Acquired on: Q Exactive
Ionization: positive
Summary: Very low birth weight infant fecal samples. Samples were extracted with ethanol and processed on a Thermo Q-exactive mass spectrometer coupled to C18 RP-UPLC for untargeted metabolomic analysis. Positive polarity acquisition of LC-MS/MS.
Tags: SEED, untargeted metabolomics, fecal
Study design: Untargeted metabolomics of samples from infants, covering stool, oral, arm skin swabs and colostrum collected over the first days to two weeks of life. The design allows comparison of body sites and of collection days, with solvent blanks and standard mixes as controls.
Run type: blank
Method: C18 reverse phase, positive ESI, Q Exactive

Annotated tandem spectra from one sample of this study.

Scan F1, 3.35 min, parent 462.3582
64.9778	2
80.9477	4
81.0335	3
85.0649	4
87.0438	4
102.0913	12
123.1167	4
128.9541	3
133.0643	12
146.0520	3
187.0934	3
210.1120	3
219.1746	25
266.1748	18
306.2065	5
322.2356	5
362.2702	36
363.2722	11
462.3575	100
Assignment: Likely formula C28H47NO4 ([M+H]+, ion C28H48NO4+).
Annotated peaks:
  81.0335 = C5H5O+
  85.0649 = C5H9O+
  87.0438 = C4H7O2+
  102.0913 = C5H12NO+
  123.1167 = C9H15+
  133.0643 = C9H9O+
  210.1120 = C11H16NO3+
  219.1746 = C15H23O+
  266.1748 = C15H24NO3+
  306.2065 = C18H28NO3+
  362.2702 = C22H36NO3+
  462.3575 = precursor
Structure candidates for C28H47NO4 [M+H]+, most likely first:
  CC(C)(C)c1cc(CCC(=O)OCCN2C(C)(C)CC(O)CC2(C)C)cc(C(C)(C)C)c1O (in silico), p=0.18
  CC(C)(C)c1cc(CCC(=O)OC2CC(C)(C)N(CCO)C(C)(C)C2)cc(C(C)(C)C)c1O, p=0.06
  CCCCc1cc(CCC(=O)OCCN2C(C)(C)CC(O)CC2(C)C)cc(CCCC)c1O, p=0.05
  not listed, p=0.71

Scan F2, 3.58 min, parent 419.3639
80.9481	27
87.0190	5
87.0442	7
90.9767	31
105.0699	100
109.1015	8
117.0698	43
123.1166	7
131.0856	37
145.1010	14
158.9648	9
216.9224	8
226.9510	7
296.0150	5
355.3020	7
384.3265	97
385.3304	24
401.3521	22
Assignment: Composition C26H47N2O2+; not identified further.
Annotated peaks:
  87.0190 = C2H3N2O2+
  87.0442 = C4H7O2+
  105.0699 = C8H9+
  109.1015 = C8H13+
  117.0698 = C9H9+
  123.1166 = C9H15+
  131.0856 = C10H11+
  145.1010 = C11H13+
  355.3020 = C25H39O+ (loss of CH8N2O)
  384.3265 = C26H42NO+ (loss of H2O + NH3)
  401.3521 = C26H45N2O+ (loss of H2O)

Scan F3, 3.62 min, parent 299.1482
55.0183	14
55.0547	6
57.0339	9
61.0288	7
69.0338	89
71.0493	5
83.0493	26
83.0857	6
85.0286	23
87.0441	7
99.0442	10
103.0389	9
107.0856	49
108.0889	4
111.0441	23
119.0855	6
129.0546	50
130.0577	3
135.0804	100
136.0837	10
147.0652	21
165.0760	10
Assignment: Likely formula C15H22O6 ([M+H]+, ion C15H23O6+).
Annotated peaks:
  55.0183 = C3H3O+
  55.0547 = C4H7+
  57.0339 = C3H5O+
  61.0288 = C2H5O2+
  69.0338 = C4H5O+
  71.0493 = C4H7O+
  83.0493 = C5H7O+
  83.0857 = C6H11+
  85.0286 = C4H5O2+
  87.0441 = C4H7O2+
  99.0442 = C5H7O2+
  103.0389 = C4H7O3+
  107.0856 = C8H11+
  111.0441 = C6H7O2+
  119.0855 = C9H11+
  129.0546 = C6H9O3+
  135.0804 = C9H11O+
  147.0652 = C6H11O4+
  165.0760 = C6H13O5+
Structure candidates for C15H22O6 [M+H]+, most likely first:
  Cc1ccc(C2OCC(O)C(C(O)C(O)CO)O2)cc1C, p=0.14
  Cc1ccc(C2OC(CO)C(O)C(C(O)CO)O2)cc1C, p=0.11
  Cc1ccc(C2OCC(O)C(C(O)C(O)CO)O2)c(C)c1, p=0.05
  not listed, p=0.70

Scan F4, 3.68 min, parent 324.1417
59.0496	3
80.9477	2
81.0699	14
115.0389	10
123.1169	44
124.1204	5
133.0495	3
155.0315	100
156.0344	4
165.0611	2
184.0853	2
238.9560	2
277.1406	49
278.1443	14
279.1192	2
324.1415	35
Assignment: Likely formula C14H23NO6 ([M+Na]+, ion C14H23NNaO6+).
Annotated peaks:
  81.0699 = C6H9+
  115.0389 = C5H7O3+
  123.1169 = C9H15+
  155.0315 = C5H8NaO4+
  324.1415 = precursor

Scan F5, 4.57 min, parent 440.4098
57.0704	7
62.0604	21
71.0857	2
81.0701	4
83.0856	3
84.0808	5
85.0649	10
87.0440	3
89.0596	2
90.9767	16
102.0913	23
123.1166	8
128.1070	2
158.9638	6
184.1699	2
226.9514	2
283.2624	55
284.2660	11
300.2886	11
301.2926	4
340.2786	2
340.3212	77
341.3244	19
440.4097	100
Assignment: Likely formula C27H53NO3 ([M+H]+, ion C27H54NO3+). Class: Fatty Acyls.
Annotated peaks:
  57.0704 = C4H9+
  62.0604 = C2H8NO+
  81.0701 = C6H9+
  84.0808 = C5H10N+
  85.0649 = C5H9O+
  87.0440 = C4H7O2+
  102.0913 = C5H12NO+
  123.1166 = C9H15+
  283.2624 = C18H35O2+
  300.2886 = C18H38NO2+
  340.3212 = C21H42NO2+
  440.4097 = precursor
Structure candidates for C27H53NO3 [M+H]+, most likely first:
  CCCCCCCCCCCCCCCC(=O)OCCN1C(C)(C)CC(O)CC1(C)C (in silico), p=0.20
  not listed, p=0.80

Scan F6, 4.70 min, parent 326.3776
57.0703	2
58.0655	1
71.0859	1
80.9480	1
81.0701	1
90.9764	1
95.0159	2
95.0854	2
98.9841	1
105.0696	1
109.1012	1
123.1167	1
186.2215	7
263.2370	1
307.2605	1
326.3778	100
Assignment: Composition C22H48N+; not identified further. Class: Organonitrogen compounds.
Annotated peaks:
  57.0703 = C4H9+
  58.0655 = C3H8N+
  71.0859 = C5H11+
  186.2215 = C12H28N+
  326.3778 = precursor

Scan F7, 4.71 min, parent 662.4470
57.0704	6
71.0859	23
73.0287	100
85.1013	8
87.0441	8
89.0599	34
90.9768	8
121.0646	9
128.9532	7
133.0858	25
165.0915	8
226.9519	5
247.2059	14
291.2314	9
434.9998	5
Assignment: Likely formula C34H60O11 ([M+NH4]+, ion C34H64NO11+).
Annotated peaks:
  57.0704 = C4H9+
  71.0859 = C5H11+
  73.0287 = C3H5O2+
  85.1013 = C6H13+
  87.0441 = C4H7O2+
  89.0599 = C4H9O2+
  121.0646 = C8H9O+
  133.0858 = C6H13O3+
  165.0915 = C10H13O2+
  247.2059 = C17H27O+
  291.2314 = C19H31O2+
Structure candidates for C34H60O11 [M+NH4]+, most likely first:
  CCCCCCCCCc1ccc(OCCOCCOCCOCCOCCOCCOCCOCCOCCOC=O)cc1 (in silico), p=0.14
  CCCCCCCCCc1ccc(OCCOCCOCCOCCOCCOCCOCCOCCOCCC(=O)O)cc1, p=0.13
  CCCCCCCCCc1ccc(OCCOCCOCCOCCOCCOCCOCCOCCOCC(=O)OC)cc1, p=0.05
  not listed, p=0.68

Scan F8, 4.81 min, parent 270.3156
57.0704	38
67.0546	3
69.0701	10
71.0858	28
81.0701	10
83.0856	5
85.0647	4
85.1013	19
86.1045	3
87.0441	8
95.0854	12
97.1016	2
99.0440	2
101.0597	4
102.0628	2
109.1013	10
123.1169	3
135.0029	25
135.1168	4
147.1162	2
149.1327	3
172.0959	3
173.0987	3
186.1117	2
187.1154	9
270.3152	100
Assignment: Composition C18H40N+; not identified further.
Annotated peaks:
  57.0704 = C4H9+
  69.0701 = C5H9+
  71.0858 = C5H11+
  83.0856 = C6H11+
  85.1013 = C6H13+
  97.1016 = C7H13+
  270.3152 = precursor

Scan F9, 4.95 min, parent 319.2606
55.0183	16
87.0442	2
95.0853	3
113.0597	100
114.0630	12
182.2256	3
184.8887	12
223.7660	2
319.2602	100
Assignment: Composition C19H36NaO2+; not identified further. This ion alone may not settle the call.
Annotated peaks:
  55.0183 = C3H3O+
  113.0597 = C6H9O2+
  319.2602 = precursor

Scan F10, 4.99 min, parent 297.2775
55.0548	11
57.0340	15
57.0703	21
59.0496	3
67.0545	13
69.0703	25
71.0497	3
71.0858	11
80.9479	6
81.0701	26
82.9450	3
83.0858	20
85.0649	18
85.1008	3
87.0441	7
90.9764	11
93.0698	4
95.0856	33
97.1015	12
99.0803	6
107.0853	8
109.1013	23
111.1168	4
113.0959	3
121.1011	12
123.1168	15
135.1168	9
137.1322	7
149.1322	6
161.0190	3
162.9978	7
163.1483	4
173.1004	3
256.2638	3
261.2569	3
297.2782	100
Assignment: Likely formula C19H36O2 ([M+H]+, ion C19H37O2+).
Annotated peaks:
  55.0548 = C4H7+
  57.0340 = C3H5O+
  57.0703 = C4H9+
  59.0496 = C3H7O+
  67.0545 = C5H7+
  69.0703 = C5H9+
  71.0497 = C4H7O+
  71.0858 = C5H11+
  81.0701 = C6H9+
  83.0858 = C6H11+
  85.0649 = C5H9O+
  85.1008 = C6H13+
  87.0441 = C4H7O2+
  93.0698 = C7H9+
  95.0856 = C7H11+
  97.1015 = C7H13+
  99.0803 = C6H11O+
  107.0853 = C8H11+
  109.1013 = C8H13+
  111.1168 = C8H15+
  113.0959 = C7H13O+
  121.1011 = C9H13+
  123.1168 = C9H15+
  135.1168 = C10H15+
  137.1322 = C10H17+
  149.1322 = C11H17+
  163.1483 = C12H19+
  261.2569 = C19H33+ (loss of 2 H2O)
  297.2782 = precursor
